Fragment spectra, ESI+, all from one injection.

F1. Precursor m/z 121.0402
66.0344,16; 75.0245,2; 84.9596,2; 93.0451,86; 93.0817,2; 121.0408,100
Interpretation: The ion is C6H5N2O+. (p = 0.96). RT = 2.6 min

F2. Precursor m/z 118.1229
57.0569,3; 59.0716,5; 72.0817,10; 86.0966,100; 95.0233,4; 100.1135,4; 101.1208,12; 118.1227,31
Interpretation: The ion is C6H16NO+. (p = 1.00). RT = 2.5 min.
Ranked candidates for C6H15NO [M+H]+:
  0.11 N,N-diethylethanamine oxide, CC[N+]([O-])(CC)CC
  0.89 not listed

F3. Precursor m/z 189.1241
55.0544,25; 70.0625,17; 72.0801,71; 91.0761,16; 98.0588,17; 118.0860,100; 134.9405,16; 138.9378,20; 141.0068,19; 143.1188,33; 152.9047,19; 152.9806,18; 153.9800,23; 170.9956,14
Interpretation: Ion C8H17N2O3+, likely [M+H]+ of C8H16N2O3; structure open. Likely class: Carboxylic acids and derivatives. (p = 0.98). RT = 2.6 min.
Ranked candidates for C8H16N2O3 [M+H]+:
  0.32 Ala-Val, CC(N)C(=O)NC(C(=O)O)C(C)C
  0.04 CCCC(NC(=O)C(C)N)C(=O)O
  0.64 not listed

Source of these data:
Species: Mus musculus
MS platform: 6545 Q-TOF LC/MS
Extract: chloroform-methanol-water (1:3:1)
Treatment: untreated
Material: bronchoalveolar lavage fluid
Health: healthy
Latitude and longitude as deposited: 40.00 N, 83.02 W
Dataset: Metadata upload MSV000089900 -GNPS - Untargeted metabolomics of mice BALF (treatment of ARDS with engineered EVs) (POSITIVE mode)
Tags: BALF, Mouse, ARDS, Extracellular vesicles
